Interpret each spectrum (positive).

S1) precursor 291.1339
144.0808: 100.00% C10H10N+ loss of C5H9NO4, 159.0917: 22.20% C10H11N2+ loss of C5H8O4, 245.0915: 19.40% C13H13N2O3+ loss of C2H6O, 130.0652: 18.40% C9H8N+ loss of C6H11NO4, 291.1331: 13.60% C15H19N2O4+ (precursor), 227.0814: 11.00% C13H11N2O2+ loss of C2H8O2, 188.0707: 10.50% C11H10NO2+ loss of C4H9NO2, 185.0710: 8.70% C11H9N2O+ loss of C4H10O3
245.1279: 6.10%, 170.0599: 5.20% C11H8NO+ loss of C4H11NO3, 184.0756: 5.00% C12H10NO+ loss of C3H9NO3, 85.0290: 4.80% C4H5O2+, 201.1020: 4.20% C12H13N2O+ loss of C3H6O3, 132.0807: 4.00% C9H10N+ loss of C6H9NO4, 161.1072: 4.00% C10H13N2+ loss of C5H6O4, 146.0601: 3.80%
273.0863: 3.50%, 200.0709: 2.40%, 227.1180: 1.70%, 160.0755: 1.20%
-> C15H19N2O4+; most likely C15H18N2O4 as [M+H]+. No structure assigned. Estimated probability 0.96. CE 27.5.

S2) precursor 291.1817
147.0442: 100.00% C9H7O2+ loss of C6H16N4, 291.1815: 75.20% C15H23N4O2+ (precursor), 128.1185: 27.29% C6H14N3+ loss of C9H9NO2, 72.0816: 15.60% C4H10N+, 218.1177: 14.29% C13H16NO2+ loss of C2H7N3, 114.1029: 12.90% C5H12N3+ loss of C10H11NO2, 217.1338: 6.90% C13H17N2O+ loss of C2H6N2O, 89.1080: 6.70%
274.1541: 4.20%, 119.0492: 3.80% C8H7O+ loss of C7H16N4O, 232.0973: 3.80%, 235.1455: 3.80% C13H19N2O2+ loss of C2H4N2, 250.1304: 3.70%, 129.1024: 3.30% C6H13N2O+ loss of C9H10N2O, 145.1452: 3.00% C6H17N4+ loss of C9H6O2, 177.0546: 2.90%
248.1471: 2.90%, 178.0584: 2.80%, 115.0871: 2.70% C5H11N2O+ loss of C10H12N2O, 160.0759: 2.60%, 70.0660: 2.50%, 130.0654: 2.40%
-> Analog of Coumaroyl agmatine (NC(N)=NCCCCNC(=O)C=Cc1ccc(O)cc1); mass difference +14.0157, +CH2. That gives C15H22N4O2 ([M+H]+). The link is tentative. CE 27.5.

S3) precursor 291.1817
147.0442: 100.00% C9H7O2+ loss of C6H16N4, 291.1815: 74.61% C15H23N4O2+ (precursor), 128.1185: 29.10% C6H14N3+ loss of C9H9NO2, 72.0816: 13.90% C4H10N+, 218.1177: 13.40% C13H16NO2+ loss of C2H7N3, 114.1030: 9.80% C5H12N3+ loss of C10H11NO2, 217.1339: 9.60% C13H17N2O+ loss of C2H6N2O, 89.1080: 7.30%
274.1549: 4.90% C15H20N3O2+ loss of NH3, 235.1444: 4.40% C13H19N2O2+ loss of C2H4N2, 119.0495: 4.20% C8H7O+ loss of C7H16N4O, 130.0651: 2.60%, 129.1025: 2.50% C6H13N2O+ loss of C9H10N2O, 260.1393: 2.50% C14H18N3O2+ loss of CH5N, 177.0547: 2.40%, 232.0977: 2.40%
250.1300: 2.40%, 160.0759: 2.30%, 248.1476: 2.30%, 178.0583: 2.00%, 115.0869: 1.80% C5H11N2O+ loss of C10H12N2O, 187.1158: 1.80%
-> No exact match. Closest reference: Coumaroyl agmatine, NC(N)=NCCCCNC(=O)C=Cc1ccc(O)cc1 ([M+H]+ 277.1659), shifted by +14.0157 (+CH2). Ion C15H23N4O2+, neutral C15H22N4O2. The formula is firmer than the structure. CE 27.5.

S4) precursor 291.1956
291.1956: 100.00% C18H27O3+ (precursor), 135.0806: 37.79% C9H11O+ loss of C9H16O2, 109.0652: 28.91% C7H9O+ loss of C11H18O2, 273.1848: 24.50% C18H25O2+ loss of H2O, 93.0705: 22.71% C7H9+ loss of C11H18O3, 81.0707: 22.50% C6H9+, 107.0861: 18.70% C8H11+ loss of C10H16O3, 79.0550: 18.51% C6H7+
67.0552: 15.60% C5H7+, 131.0856: 11.70% C10H11+ loss of C8H16O3, 121.1016: 11.50% C9H13+ loss of C9H14O3, 91.0550: 11.40% C7H7+, 119.0860: 10.70% C9H11+ loss of C9H16O3, 95.0497: 10.20% C6H7O+ loss of C12H20O2, 95.0863: 9.30% C7H11+ loss of C11H16O3, 135.1168: 7.70% C10H15+ loss of C8H12O3
145.1014: 6.70% C11H13+ loss of C7H14O3, 105.0702: 6.30% C8H9+ loss of C10H18O3, 147.0805: 6.20% C10H11O+ loss of C8H16O2, 117.0700: 6.10% C9H9+ loss of C9H18O3, 143.0857: 5.70% C11H11+ loss of C7H16O3, 149.0961: 5.50% C10H13O+ loss of C8H14O2
-> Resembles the [M+H-2H2O]+ spectrum of FA 18:2;O3 (m/z 293.2111); the precursor differs by -H2. Ion formula C18H27O3+. The link is tentative. CE 27.5.

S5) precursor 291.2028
291.2026: 100.00% C12H27N4O4+ (precursor), 249.1808: 30.20% C11H25N2O4+ loss of CH2N2, 143.1181: 27.81% C7H15N2O+ loss of C5H12N2O3, 114.0917: 26.10% C6H12NO+ loss of C6H15N3O3, 84.0815: 11.30% C5H10N+, 126.0915: 6.60% C7H12NO+ loss of C5H15N3O3, 144.1019: 6.40% C7H14NO2+ loss of C5H13N3O2, 84.0450: 6.10% C4H6NO+
83.0863: 5.80% C6H11+, 162.1128: 5.40% C7H16NO3+ loss of C5H11N3O, 273.1437: 5.20%, 72.0815: 4.60% C4H10N+, 81.0707: 3.90% C6H9+, 274.1768: 3.90% C12H24N3O4+ loss of NH3, 198.1125: 3.80% C10H16NO3+ loss of C2H11N3O, 157.0972: 3.50% C7H13N2O2+ loss of C5H14N2O2
195.1495: 3.40% C11H19N2O+ loss of CH8N2O3, 127.0761: 3.30% C7H11O2+ loss of C5H16N4O2, 70.0660: 3.20% C4H8N+, 130.0501: 3.00% C5H8NO3+ loss of C7H19N3O, 127.0867: 2.80% C6H11N2O+ loss of C6H16N2O3, 274.1290: 2.50%
-> Tentative composition C12H27N4O4+. Estimated probability 0.65. CE 27.5.
Candidates for C12H26N4O4 [M+H]+, with the chance of each: O=C(NCCO)NCCCCCCNC(=O)NCCO: 0.14; something else: 0.86

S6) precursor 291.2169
57.0345: 100.00% C3H5O+, 81.0707: 28.10% C6H9+, 59.0500: 26.61% C3H7O+, 157.1226: 23.60% C9H17O2+ loss of C6H14O3, 273.1851: 20.50%, 99.0808: 15.30% C6H11O+ loss of C9H20O4, 123.0809: 15.10% C8H11O+ loss of C7H20O4, 119.0859: 12.70% C9H11+ loss of C6H20O5
115.0755: 10.90% C6H11O2+ loss of C9H20O3, 107.0862: 10.10% C8H11+ loss of C7H20O5, 151.0749: 9.70% C9H11O2+ loss of C6H20O3, 79.0551: 6.50% C6H7+, 95.0861: 5.90% C7H11+ loss of C8H20O5, 93.0706: 5.60% C7H9+ loss of C8H22O5, 95.0498: 5.60% C6H7O+ loss of C9H24O4, 107.0497: 5.10% C7H7O+ loss of C8H24O4
145.1011: 5.10% C11H13+ loss of C4H18O5, 67.0550: 5.00% C5H7+, 159.0915: 4.90%, 163.1121: 4.50%, 111.0806: 4.30% C7H11O+ loss of C8H20O4, 121.0655: 4.30% C8H9O+ loss of C7H22O4
-> C15H31O5+; most likely C15H30O5 as [M+H]+. No structure assigned. Estimated probability 0.95. CE 27.5.
Candidates for C15H30O5 [M+H]+, with the chance of each: C=CCOCC(C)OCC(C)OCC(C)OCC(C)O: 0.25; 2-[2-[2-(2-prop-2-enoxypropoxy)propoxy]propoxy]propan-1-ol, C=CCOC(C)COC(C)COC(C)COC(C)CO: 0.09; something else: 0.66

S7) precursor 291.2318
291.2316: 100.00% C19H31O2+ (precursor), 93.0705: 64.60% C7H9+ loss of C12H22O2, 107.0860: 37.99% C8H11+ loss of C11H20O2, 81.0706: 37.01% C6H9+, 79.0549: 27.10% C6H7+, 121.1016: 26.00% C9H13+ loss of C10H18O2, 67.0551: 25.61% C5H7+, 91.0547: 23.60% C7H7+
95.0861: 23.30% C7H11+ loss of C12H20O2, 147.1170: 21.00% C11H15+ loss of C8H16O2, 119.0857: 20.80% C9H11+ loss of C10H20O2, 133.1013: 20.61% C10H13+ loss of C9H18O2, 135.1170: 20.40% C10H15+ loss of C9H16O2, 149.1323: 18.70% C11H17+ loss of C8H14O2, 161.1323: 18.70% C12H17+ loss of C7H14O2, 259.2059: 18.01% C18H27O+ loss of CH4O
69.0708: 17.40% C5H9+, 105.0704: 17.20% C8H9+ loss of C11H22O2, 163.1477: 14.20% C12H19+ loss of C7H12O2, 175.1481: 14.00% C13H19+ loss of C6H12O2, 55.0552: 13.00% C4H7+, 217.1949: 11.70% C16H25+ loss of C3H6O2
-> Ion formula C19H31O2+; adduct and structure open. Class: Fatty Acyls. Estimated probability 1.00. CE 27.5.

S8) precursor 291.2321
291.2315: 100.00% C19H31O2+ (precursor), 135.1173: 68.99% C10H15+ loss of C9H16O2, 121.1018: 45.00% C9H13+ loss of C10H18O2, 107.0860: 44.51% C8H11+ loss of C11H20O2, 93.0705: 42.41% C7H9+ loss of C12H22O2, 149.1327: 14.79% C11H17+ loss of C8H14O2, 119.0858: 13.50% C9H11+ loss of C10H20O2, 79.0547: 12.70% C6H7+
254.9097: 11.40%, 95.0861: 11.30% C7H11+ loss of C12H20O2, 109.1013: 11.20% C8H13+ loss of C11H18O2, 202.1095: 9.90%, 209.2048: 9.90%, 129.9456: 9.50%, 155.1254: 9.40%, 67.0549: 8.90% C5H7+
-> Ion formula C19H31O2+; adduct and structure open. Estimated probability 1.00. CE 27.5.

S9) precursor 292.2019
147.0441: 100.00% C9H7O2+ loss of C7H19N3, 204.1020: 80.52% C12H14NO2+ loss of C4H12N2, 292.2020: 60.79% C16H26N3O2+ (precursor), 72.0816: 60.69% C4H10N+, 275.1752: 20.20% C16H23N2O2+ loss of NH3, 129.1387: 11.30% C7H17N2+ loss of C9H9NO2, 221.1288: 8.20% C12H17N2O2+ loss of C4H9N, 112.1127: 6.30% C7H14N+ loss of C9H12N2O2
75.0926: 4.30% C3H11N2+, 119.0496: 4.10% C8H7O+ loss of C8H19N3O, 233.1001: 2.50%, 70.0657: 2.40%, 155.1176: 2.40%, 233.0215: 2.00%, 146.1654: 1.10%, 58.0659: 1.00%
-> C16H26N3O2+; most likely C16H25N3O2 as [M+H]+. No structure assigned. Estimated probability 0.99. CE 27.5.
Candidates for C16H25N3O2 [M+H]+, with the chance of each: NCCCCNCCCNC(=O)C=Cc1ccc(O)cc1 (in silico): 0.19; p-Coumaroyl spermidine, NCCCNCCCCNC(=O)C=Cc1ccc(O)cc1: 0.13; something else: 0.68

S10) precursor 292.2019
147.0441: 100.00% C9H7O2+ loss of C7H19N3, 204.1020: 80.52% C12H14NO2+ loss of C4H12N2, 292.2020: 60.79% C16H26N3O2+ (precursor), 72.0816: 60.69% C4H10N+, 275.1752: 20.20% C16H23N2O2+ loss of NH3, 129.1387: 11.30% C7H17N2+ loss of C9H9NO2, 221.1288: 8.20% C12H17N2O2+ loss of C4H9N, 112.1127: 6.30% C7H14N+ loss of C9H12N2O2
75.0926: 4.30% C3H11N2+, 119.0496: 4.10% C8H7O+ loss of C8H19N3O, 233.1001: 2.50%, 70.0657: 2.40%, 155.1176: 2.40%, 233.0215: 2.00%, 146.1654: 1.10%, 58.0659: 1.00%
-> C16H26N3O2+; most likely C16H25N3O2 as [M+H]+. No structure assigned. Estimated probability 0.99. CE 27.5.
Candidates for C16H25N3O2 [M+H]+, with the chance of each: NCCCCNCCCNC(=O)C=Cc1ccc(O)cc1 (in silico): 0.19; p-Coumaroyl spermidine, NCCCNCCCCNC(=O)C=Cc1ccc(O)cc1: 0.13; something else: 0.68

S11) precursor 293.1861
84.0815: 100.00% C5H10N+, 127.1232: 24.60% C7H15N2+ loss of C9H10O3, 293.1862: 17.70% C16H25N2O3+ (precursor), 275.1752: 17.60% C16H23N2O2+ loss of H2O, 85.0291: 2.90%, 70.0659: 2.70%, 276.1591: 2.70%, 96.0814: 2.20%
206.1172: 2.10%, 123.0443: 1.90%, 58.0660: 1.80%, 126.1282: 1.50%, 100.0763: 1.30%, 275.0252: 1.20%, 119.0191: 1.10%, 159.0508: 1.10%
110.0967: 1.00%
-> C16H25N2O3+; most likely C16H24N2O3 as [M+H]+. No structure assigned. Estimated probability 0.85. CE 27.5.

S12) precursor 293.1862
84.0815: 100.00% C5H10N+, 127.1232: 25.10% C7H15N2+ loss of C9H10O3, 275.1752: 17.80% C16H23N2O2+ loss of H2O, 293.1871: 16.70% C16H25N2O3+ (precursor), 161.0710: 7.90% C9H9N2O+ loss of C7H16O2, 123.0443: 2.70%, 70.0659: 2.40%, 163.0386: 2.40%
96.0813: 2.30%, 206.1176: 2.20%, 159.0504: 2.00%, 276.1587: 1.70%, 58.0660: 1.60%, 208.0447: 1.60%, 275.0253: 1.60%, 203.0408: 1.50%
270.0447: 1.50%, 185.0305: 1.20%, 114.1029: 1.10%, 119.0191: 1.10%, 85.0291: 1.00%
-> C16H25N2O3+; most likely C16H24N2O3 as [M+H]+. No structure assigned. Estimated probability 0.85. CE 27.5.

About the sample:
Source given for the study: Selaginella moellendorffii
Instrument: Q Exactive
Project: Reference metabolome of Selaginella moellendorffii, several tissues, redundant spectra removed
